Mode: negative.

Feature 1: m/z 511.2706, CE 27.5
59.014/1% [C2H3O2-]
61.988/1%
69.035/2% [C4H5O-]
83.050/3% [C5H7O-]
97.030/1% [C5H5O2-]
99.045/3% [C5H7O2-]
135.082/2% [C9H11O-]
449.270/2% [C29H37O4- (loss of CH2O3)]
467.281/7% [C29H39O5- (loss of CO2)]
511.270/100% [precursor]
Annotation?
Ion formula C30H39O7-; adduct and structure open. (p = 0.99).

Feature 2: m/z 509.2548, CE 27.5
71.014/14% [C3H3O2-]
85.030/17% [C4H5O2-]
98.001/74% [C4H2O3-•]
99.045/52% [C5H7O2-]
123.082/20% [C8H11O-]
203.108/17% [C13H15O2-]
403.264/29% [C28H35O2-]
421.275/17% [C28H37O3- (loss of C2O4)]
465.265/61% [C29H37O5- (loss of CO2)]
509.255/100% [precursor]
Best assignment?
Best ion formula, uncertain: C30H37O7-. (p = 0.82).

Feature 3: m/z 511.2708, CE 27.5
59.014/3%
69.026/3%
71.014/4% [C3H3O2-]
101.025/3% [C4H5O3-]
139.077/75% [C8H11O2-]
151.077/2%
371.186/3%
379.214/3%
467.281/4% [C29H39O5- (loss of CO2)]
511.270/100% [precursor]
Best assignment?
Ion formula C30H39O7-; adduct and structure open. (p = 0.99).

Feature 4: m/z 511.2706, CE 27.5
69.035/9% [C4H5O-]
83.050/6% [C5H7O-]
97.029/8% [C5H5O2-]
99.045/9% [C5H7O2-]
139.077/20% [C8H11O2-]
449.270/34% [C29H37O4- (loss of CH2O3)]
467.279/15%
493.260/100% [C30H37O6- (loss of H2O)]
494.265/10%
511.270/47% [precursor]
Best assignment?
Ion formula C30H39O7-; adduct and structure open. (p = 1.00).

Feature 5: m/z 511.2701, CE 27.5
95.050/4% [C6H7O-]
123.082/6% [C8H11O-]
139.076/5% [C8H11O2-]
387.270/8% [C28H35O-]
431.259/5% [C29H35O3- (loss of CH4O4)]
449.270/100% [C29H37O4- (loss of CH2O3)]
450.273/13%
467.279/15%
493.262/10% [C30H37O6- (loss of H2O)]
511.270/44% [precursor]
Best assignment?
Ion formula C30H39O7-; adduct and structure open. (p = 1.00).

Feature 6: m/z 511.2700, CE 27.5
57.035/23% [C3H5O-]
69.074/19%
99.045/38% [C5H7O2-]
111.082/24% [C7H11O-]
405.279/21% [C28H37O2-]
425.270/44% [C27H37O4- (loss of C3H2O3)]
449.270/20% [C29H37O4- (loss of CH2O3)]
453.229/29% [C27H33O6- (loss of C3H6O)]
467.281/100% [C29H39O5- (loss of CO2)]
511.271/58% [precursor]
Best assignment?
Ion formula C30H39O7-; adduct and structure open. (p = 0.99).

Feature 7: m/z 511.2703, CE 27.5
69.071/5% [C5H9-]
95.050/38% [C6H7O-]
99.045/7% [C5H7O2-]
105.071/14% [C8H9-]
107.050/8% [C7H7O-]
122.038/5%
123.082/24% [C8H11O-]
137.061/94% [C8H9O2-]
373.201/21%
511.270/100% [precursor]
Annotation?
Ion formula C30H39O7-; adduct and structure open. (p = 0.99).

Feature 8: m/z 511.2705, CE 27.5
57.035/10% [C3H5O-]
95.050/45% [C6H7O-]
99.045/9% [C5H7O2-]
105.071/31% [C8H9-]
123.082/58% [C8H11O-]
151.077/9% [C9H11O2-]
153.092/9% [C9H13O2-]
301.181/8% [C19H25O3-]
467.279/8%
511.271/100% [precursor]
Identity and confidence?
Ion formula C30H39O7-; adduct and structure open. (p = 1.00).

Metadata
Source given for the study: Schisandra chinensis
Mass spectrometer: Q Exactive
Data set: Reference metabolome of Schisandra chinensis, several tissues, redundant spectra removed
